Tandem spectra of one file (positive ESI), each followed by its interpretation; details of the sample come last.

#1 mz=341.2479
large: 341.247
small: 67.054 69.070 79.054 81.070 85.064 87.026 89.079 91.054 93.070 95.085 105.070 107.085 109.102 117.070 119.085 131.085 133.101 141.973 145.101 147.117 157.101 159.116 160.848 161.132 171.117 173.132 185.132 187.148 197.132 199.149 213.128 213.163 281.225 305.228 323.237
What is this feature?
Ion formula C23H33O2+; adduct and structure open. tR 5.9 min.
Fragment ions: 341.247 C23H33O2+ precursor; 323.237 C23H31O+ (H2O lost); 281.225 C21H29+ (C2H4O2 lost); 213.163 C16H21+ (C7H12O2 lost); 199.149 C15H19+ (C8H14O2 lost); 197.132 C15H17+ (C8H16O2 lost); 187.148 C14H19+ (C9H14O2 lost); 185.132 C14H17+ (C9H16O2 lost); 173.132 C13H17+ (C10H16O2 lost); 171.117 C13H15+ (C10H18O2 lost); 161.132 C12H17+ (C11H16O2 lost); 159.116 C12H15+ (C11H18O2 lost); 157.101 C12H13+ (C11H20O2 lost); 147.117 C11H15+ (C12H18O2 lost); 145.101 C11H13+ (C12H20O2 lost); 133.101 C10H13+; 131.085 C10H11+; 119.085 C9H11+; 117.070 C9H9+; 109.102 C8H13+; 107.085 C8H11+; 105.070 C8H9+; 95.085 C7H11+; 93.070 C7H9+; 91.054 C7H7+; 85.064 C5H9O+; 81.070 C6H9+; 79.054 C6H7+; 69.070 C5H9+; 67.054 C5H7+

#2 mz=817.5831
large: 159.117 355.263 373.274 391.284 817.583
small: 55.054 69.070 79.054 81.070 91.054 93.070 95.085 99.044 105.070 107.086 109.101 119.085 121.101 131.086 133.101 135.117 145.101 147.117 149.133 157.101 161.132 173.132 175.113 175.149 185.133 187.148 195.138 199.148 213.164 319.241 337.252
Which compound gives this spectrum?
Ion formula C48H81O10+; adduct and structure open. tR 5.9 min.
Fragment ions: 817.583 C48H81O10+ precursor; 391.284 C24H39O4+; 373.274 C24H37O3+; 355.263 C24H35O2+; 337.252 C24H33O+; 213.164 C16H21+; 199.148 C15H19+; 173.132 C13H17+; 161.132 C12H17+; 159.117 C12H15+; 149.133 C11H17+; 147.117 C11H15+; 145.101 C11H13+; 135.117 C10H15+; 133.101 C10H13+; 131.086 C10H11+; 121.101 C9H13+; 119.085 C9H11+; 109.101 C8H13+; 107.086 C8H11+; 105.070 C8H9+; 95.085 C7H11+; 93.070 C7H9+; 81.070 C6H9+

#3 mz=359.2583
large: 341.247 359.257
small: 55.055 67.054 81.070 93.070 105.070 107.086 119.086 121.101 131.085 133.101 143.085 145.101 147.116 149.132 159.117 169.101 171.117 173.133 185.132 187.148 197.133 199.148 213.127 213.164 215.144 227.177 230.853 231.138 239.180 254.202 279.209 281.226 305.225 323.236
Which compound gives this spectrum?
Ion formula C23H35O3+; adduct and structure open. Likely class: Steroids and steroid derivatives. tR 5.9 min.
Fragment ions: 359.257 C23H35O3+ precursor; 341.247 C23H33O2+ (H2O lost); 323.236 C23H31O+ (2 H2O lost); 305.225 C23H29+ (3 H2O lost); 281.226 C21H29+ (C2H6O3 lost); 279.209 C21H27+ (C2H8O3 lost); 239.180 C18H23+ (C5H12O3 lost); 213.164 C16H21+ (C7H14O3 lost); 213.127 C15H17O+ (C8H18O2 lost); 199.148 C15H19+ (C8H16O3 lost); 187.148 C14H19+ (C9H16O3 lost); 185.132 C14H17+ (C9H18O3 lost); 173.133 C13H17+ (C10H18O3 lost); 171.117 C13H15+ (C10H20O3 lost); 159.117 C12H15+; 147.116 C11H15+; 145.101 C11H13+; 143.085 C11H11+; 133.101 C10H13+; 131.085 C10H11+; 121.101 C9H13+; 119.086 C9H11+; 107.086 C8H11+; 105.070 C8H9+; 93.070 C7H9+; 81.070 C6H9+; 67.054 C5H7+; 55.055 C4H7+

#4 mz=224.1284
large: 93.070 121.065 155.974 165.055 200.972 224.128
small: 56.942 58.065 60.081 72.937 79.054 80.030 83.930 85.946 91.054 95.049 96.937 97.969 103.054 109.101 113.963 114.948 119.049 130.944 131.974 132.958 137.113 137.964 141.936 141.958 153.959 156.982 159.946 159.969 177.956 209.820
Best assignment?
Ion formula C12H18NO3+; adduct and structure open. tR 5.9 min.
Fragment ions: 224.128 C12H18NO3+ precursor; 165.055 C9H9O3+ (C3H9N lost); 121.065 C8H9O+ (C4H9NO2 lost); 119.049 C8H7O+ (C4H11NO2 lost); 93.070 C7H9+ (C5H9NO3 lost); 91.054 C7H7+ (C5H11NO3 lost); 79.054 C6H7+ (C6H11NO3 lost); 60.081 C3H10N+ (C9H8O3 lost); 58.065 C3H8N+ (C9H10O3 lost)

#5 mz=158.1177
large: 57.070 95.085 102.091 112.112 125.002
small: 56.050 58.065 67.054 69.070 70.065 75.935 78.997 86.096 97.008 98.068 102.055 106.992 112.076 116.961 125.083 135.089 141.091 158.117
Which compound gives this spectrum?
Ion formula C8H16NO2+; adduct and structure open. tR 6.0 min.
Chance of each structure for C8H15NO2 [M+H]+: 2-aminooct-4-enoic acid, CCCC=CCC(N)C(=O)O 12%; 2-amino-6-methylhept-5-enoic acid, CC(C)=CCCC(N)C(=O)O 3%; something else 85%
Fragment ions: 158.117 C8H16NO2+ precursor; 141.091 C8H13O2+ (NH3 lost); 112.112 C7H14N+ (CH2O2 lost); 112.076 C6H10NO+ (C2H6O lost); 102.091 C5H12NO+ (C3H4O lost); 102.055 C4H8NO2+ (C4H8 lost); 95.085 C7H11+ (CH5NO2 lost); 86.096 C5H12N+ (C3H4O2 lost); 70.065 C4H8N+ (C4H8O2 lost); 69.070 C5H9+ (C3H7NO2 lost); 67.054 C5H7+ (C3H9NO2 lost); 58.065 C3H8N+ (C5H8O2 lost); 57.070 C4H9+ (C4H7NO2 lost); 56.050 C3H6N+ (C5H10O2 lost)

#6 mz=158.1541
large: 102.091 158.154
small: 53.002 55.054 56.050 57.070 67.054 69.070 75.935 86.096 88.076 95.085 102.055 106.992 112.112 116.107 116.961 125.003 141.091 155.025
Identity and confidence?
Ion formula C9H20NO+; adduct and structure open. May be an in-source fragment. tR 6.0 min.
Fragment ions: 158.154 C9H20NO+ precursor; 112.112 C7H14N+ (C2H6O lost); 102.091 C5H12NO+ (C4H8 lost); 95.085 C7H11+ (C2H9NO lost); 86.096 C5H12N+ (C4H8O lost); 69.070 C5H9+ (C4H11NO lost); 67.054 C5H7+ (C4H13NO lost); 57.070 C4H9+ (C5H11NO lost); 56.050 C3H6N+ (C6H14O lost)

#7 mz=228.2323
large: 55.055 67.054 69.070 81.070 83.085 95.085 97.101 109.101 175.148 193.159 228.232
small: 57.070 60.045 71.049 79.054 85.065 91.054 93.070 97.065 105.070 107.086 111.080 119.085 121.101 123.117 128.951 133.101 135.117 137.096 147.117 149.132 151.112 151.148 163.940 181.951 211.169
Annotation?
Ion formula C14H30NO+; adduct and structure open. tR 6.0 min.
Fragment ions: 228.232 C14H30NO+ precursor; 151.148 C11H19+ (C3H11NO lost); 123.117 C9H15+ (C5H15NO lost); 111.080 C7H11O+ (C7H19N lost); 109.101 C8H13+ (C6H17NO lost); 107.086 C8H11+ (C6H19NO lost); 97.101 C7H13+ (C7H17NO lost); 97.065 C6H9O+ (C8H21N lost); 95.085 C7H11+ (C7H19NO lost); 93.070 C7H9+ (C7H21NO lost); 85.065 C5H9O+ (C9H21N lost); 83.085 C6H11+ (C8H19NO lost); 81.070 C6H9+ (C8H21NO lost); 79.054 C6H7+ (C8H23NO lost); 71.049 C4H7O+ (C10H23N lost); 69.070 C5H9+ (C9H21NO lost); 67.054 C5H7+ (C9H23NO lost); 57.070 C4H9+ (C10H21NO lost); 55.055 C4H7+ (C10H23NO lost)

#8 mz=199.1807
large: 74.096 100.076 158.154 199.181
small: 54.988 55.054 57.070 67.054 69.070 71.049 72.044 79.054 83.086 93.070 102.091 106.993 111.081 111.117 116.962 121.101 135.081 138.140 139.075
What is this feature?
Ion formula C11H23N2O+; adduct and structure open. tR 6.0 min.
Fragment ions: 199.181 C11H23N2O+ precursor; 158.154 C9H20NO+ (C2H3N lost); 111.081 C7H11O+ (C4H12N2 lost); 102.091 C5H12NO+ (C6H11N lost); 100.076 C5H10NO+ (C6H13N lost); 93.070 C7H9+ (C4H14N2O lost); 83.086 C6H11+ (C5H12N2O lost); 74.096 C4H12N+ (C7H11NO lost); 72.044 C3H6NO+ (C8H17N lost); 71.049 C4H7O+ (C7H16N2 lost); 69.070 C5H9+ (C6H14N2O lost); 57.070 C4H9+ (C7H14N2O lost); 55.054 C4H7+ (C7H16N2O lost)

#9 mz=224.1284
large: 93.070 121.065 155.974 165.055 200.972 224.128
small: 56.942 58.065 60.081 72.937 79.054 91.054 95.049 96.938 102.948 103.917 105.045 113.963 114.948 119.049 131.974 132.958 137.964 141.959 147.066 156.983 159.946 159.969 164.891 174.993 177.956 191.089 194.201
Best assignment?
Ion formula C12H18NO3+; adduct and structure open. tR 6.0 min.
Fragment ions: 224.128 C12H18NO3+ precursor; 165.055 C9H9O3+ (C3H9N lost); 121.065 C8H9O+ (C4H9NO2 lost); 119.049 C8H7O+ (C4H11NO2 lost); 95.049 C6H7O+ (C6H11NO2 lost); 93.070 C7H9+ (C5H9NO3 lost); 91.054 C7H7+ (C5H11NO3 lost); 79.054 C6H7+ (C6H11NO3 lost); 60.081 C3H10N+ (C9H8O3 lost); 58.065 C3H8N+ (C9H10O3 lost)

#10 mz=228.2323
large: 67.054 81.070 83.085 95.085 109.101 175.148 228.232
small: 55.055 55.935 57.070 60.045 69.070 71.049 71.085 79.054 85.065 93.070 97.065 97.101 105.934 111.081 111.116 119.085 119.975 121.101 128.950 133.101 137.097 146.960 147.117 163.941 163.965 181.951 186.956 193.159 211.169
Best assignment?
C14H30NO+; most likely C14H29NO as [M+H]+. No structure assigned. tR 6.1 min.
Chance of each structure for C14H29NO [M+H]+: 2-aminotetradec-3-en-1-ol, CCCCCCCCCCC=CC(N)CO 27%; something else 73%
Fragment ions: 228.232 C14H30NO+ precursor; 121.101 C9H13+ (C5H17NO lost); 111.116 C8H15+ (C6H15NO lost); 111.081 C7H11O+ (C7H19N lost); 109.101 C8H13+ (C6H17NO lost); 97.101 C7H13+ (C7H17NO lost); 97.065 C6H9O+ (C8H21N lost); 95.085 C7H11+ (C7H19NO lost); 93.070 C7H9+ (C7H21NO lost); 85.065 C5H9O+ (C9H21N lost); 83.085 C6H11+ (C8H19NO lost); 81.070 C6H9+ (C8H21NO lost); 79.054 C6H7+ (C8H23NO lost); 71.085 C5H11+ (C9H19NO lost); 71.049 C4H7O+ (C10H23N lost); 69.070 C5H9+ (C9H21NO lost); 67.054 C5H7+ (C9H23NO lost); 60.045 C2H6NO+ (C12H24 lost); 57.070 C4H9+ (C10H21NO lost); 55.055 C4H7+ (C10H23NO lost)

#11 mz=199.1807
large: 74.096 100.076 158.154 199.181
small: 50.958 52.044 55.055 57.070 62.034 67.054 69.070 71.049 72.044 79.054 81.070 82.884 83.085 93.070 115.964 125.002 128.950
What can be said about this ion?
C11H23N2O+; most likely C11H22N2O as [M+H]+. No structure assigned. tR 6.1 min.
Chance of each structure for C11H22N2O [M+H]+: 3-cyclohexyl-1,1-diethylurea, CCN(CC)C(=O)NC1CCCCC1 20%; something else 80%
Fragment ions: 199.181 C11H23N2O+ precursor; 158.154 C9H20NO+ (C2H3N lost); 100.076 C5H10NO+ (C6H13N lost); 93.070 C7H9+ (C4H14N2O lost); 83.085 C6H11+ (C5H12N2O lost); 81.070 C6H9+ (C5H14N2O lost); 79.054 C6H7+ (C5H16N2O lost); 74.096 C4H12N+ (C7H11NO lost); 72.044 C3H6NO+ (C8H17N lost); 69.070 C5H9+ (C6H14N2O lost); 57.070 C4H9+ (C7H14N2O lost); 55.055 C4H7+ (C7H16N2O lost)

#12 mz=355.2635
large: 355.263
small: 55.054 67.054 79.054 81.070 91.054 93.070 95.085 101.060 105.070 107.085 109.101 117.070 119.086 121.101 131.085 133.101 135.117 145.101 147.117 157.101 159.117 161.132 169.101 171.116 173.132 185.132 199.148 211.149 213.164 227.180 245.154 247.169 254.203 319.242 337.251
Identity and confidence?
Ion formula C24H35O2+; adduct and structure open. tR 6.1 min.
Fragment ions: 355.263 C24H35O2+ precursor; 337.251 C24H33O+ (H2O lost); 319.242 C24H31+ (2 H2O lost); 254.203 C19H26+•; 247.169 C16H23O2+ (C8H12 lost); 245.154 C16H21O2+ (C8H14 lost); 227.180 C17H23+ (C7H12O2 lost); 199.148 C15H19+ (C9H16O2 lost); 185.132 C14H17+ (C10H18O2 lost); 173.132 C13H17+ (C11H18O2 lost); 171.116 C13H15+ (C11H20O2 lost); 169.101 C13H13+ (C11H22O2 lost); 161.132 C12H17+ (C12H18O2 lost); 159.117 C12H15+ (C12H20O2 lost); 157.101 C12H13+ (C12H22O2 lost); 147.117 C11H15+; 145.101 C11H13+; 135.117 C10H15+; 133.101 C10H13+; 131.085 C10H11+; 121.101 C9H13+; 119.086 C9H11+; 117.070 C9H9+; 109.101 C8H13+; 107.085 C8H11+; 105.070 C8H9+; 101.060 C5H9O2+; 95.085 C7H11+; 93.070 C7H9+; 91.054 C7H7+; 81.070 C6H9+; 79.054 C6H7+; 67.054 C5H7+; 55.054 C4H7+

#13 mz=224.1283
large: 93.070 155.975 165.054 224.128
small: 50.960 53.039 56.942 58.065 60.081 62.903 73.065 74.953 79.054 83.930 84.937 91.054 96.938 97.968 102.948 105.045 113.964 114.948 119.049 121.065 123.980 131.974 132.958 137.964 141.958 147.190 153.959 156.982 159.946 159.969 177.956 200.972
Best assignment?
Ion formula C12H18NO3+; adduct and structure open. tR 6.1 min.
Fragment ions: 224.128 C12H18NO3+ precursor; 165.054 C9H9O3+ (C3H9N lost); 121.065 C8H9O+ (C4H9NO2 lost); 119.049 C8H7O+ (C4H11NO2 lost); 93.070 C7H9+ (C5H9NO3 lost); 91.054 C7H7+ (C5H11NO3 lost); 79.054 C6H7+ (C6H11NO3 lost); 73.065 C4H9O+ (C8H9NO2 lost); 60.081 C3H10N+ (C9H8O3 lost); 58.065 C3H8N+ (C9H10O3 lost)

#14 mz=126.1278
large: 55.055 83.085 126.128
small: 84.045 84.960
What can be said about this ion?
Ion formula C8H16N+; adduct and structure open. tR 6.2 min.
Fragment ions: 126.128 C8H16N+ precursor; 83.085 C6H11+ (C2H5N lost); 55.055 C4H7+ (C4H9N lost)

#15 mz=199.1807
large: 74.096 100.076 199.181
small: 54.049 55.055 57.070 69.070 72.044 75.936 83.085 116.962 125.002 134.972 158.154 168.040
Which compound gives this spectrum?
C11H23N2O+; most likely C11H22N2O as [M+H]+. No structure assigned. tR 6.2 min.
Chance of each structure for C11H22N2O [M+H]+: 3-cyclohexyl-1,1-diethylurea, CCN(CC)C(=O)NC1CCCCC1 20%; something else 80%
Fragment ions: 199.181 C11H23N2O+ precursor; 158.154 C9H20NO+ (C2H3N lost); 100.076 C5H10NO+ (C6H13N lost); 83.085 C6H11+ (C5H12N2O lost); 74.096 C4H12N+ (C7H11NO lost); 72.044 C3H6NO+ (C8H17N lost); 69.070 C5H9+ (C6H14N2O lost); 57.070 C4H9+ (C7H14N2O lost); 55.055 C4H7+ (C7H16N2O lost)

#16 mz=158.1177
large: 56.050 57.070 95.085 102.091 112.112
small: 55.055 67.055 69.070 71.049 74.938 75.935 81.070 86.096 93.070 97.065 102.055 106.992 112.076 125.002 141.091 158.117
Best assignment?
Ion formula C8H16NO2+; adduct and structure open. tR 6.2 min.
Chance of each structure for C8H15NO2 [M+H]+: 2-aminooct-4-enoic acid, CCCC=CCC(N)C(=O)O 12%; 2-amino-6-methylhept-5-enoic acid, CC(C)=CCCC(N)C(=O)O 3%; something else 85%
Fragment ions: 158.117 C8H16NO2+ precursor; 141.091 C8H13O2+ (NH3 lost); 112.112 C7H14N+ (CH2O2 lost); 112.076 C6H10NO+ (C2H6O lost); 102.091 C5H12NO+ (C3H4O lost); 102.055 C4H8NO2+ (C4H8 lost); 97.065 C6H9O+ (C2H7NO lost); 95.085 C7H11+ (CH5NO2 lost); 93.070 C7H9+ (CH7NO2 lost); 86.096 C5H12N+ (C3H4O2 lost); 81.070 C6H9+ (C2H7NO2 lost); 71.049 C4H7O+ (C4H9NO lost); 69.070 C5H9+ (C3H7NO2 lost); 67.055 C5H7+ (C3H9NO2 lost); 57.070 C4H9+ (C4H7NO2 lost); 56.050 C3H6N+ (C5H10O2 lost); 55.055 C4H7+ (C4H9NO2 lost)

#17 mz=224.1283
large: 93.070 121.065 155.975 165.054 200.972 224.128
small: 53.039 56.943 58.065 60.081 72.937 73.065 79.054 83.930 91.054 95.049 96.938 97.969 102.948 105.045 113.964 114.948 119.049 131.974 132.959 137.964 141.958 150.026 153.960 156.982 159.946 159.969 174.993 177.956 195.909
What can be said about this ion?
Ion formula C12H18NO3+; adduct and structure open. tR 6.2 min.
Fragment ions: 224.128 C12H18NO3+ precursor; 165.054 C9H9O3+ (C3H9N lost); 121.065 C8H9O+ (C4H9NO2 lost); 119.049 C8H7O+ (C4H11NO2 lost); 95.049 C6H7O+ (C6H11NO2 lost); 93.070 C7H9+ (C5H9NO3 lost); 91.054 C7H7+ (C5H11NO3 lost); 79.054 C6H7+ (C6H11NO3 lost); 73.065 C4H9O+ (C8H9NO2 lost); 60.081 C3H10N+ (C9H8O3 lost); 58.065 C3H8N+ (C9H10O3 lost)

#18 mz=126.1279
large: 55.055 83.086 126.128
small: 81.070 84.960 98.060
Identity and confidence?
Ion formula C8H16N+; adduct and structure open. Likely class: Organonitrogen compounds. tR 6.3 min.
Fragment ions: 126.128 C8H16N+ precursor; 83.086 C6H11+ (C2H5N lost); 81.070 C6H9+ (C2H7N lost); 55.055 C4H7+ (C4H9N lost)

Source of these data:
Source: Mus musculus
MS platform: Q Exactive
Data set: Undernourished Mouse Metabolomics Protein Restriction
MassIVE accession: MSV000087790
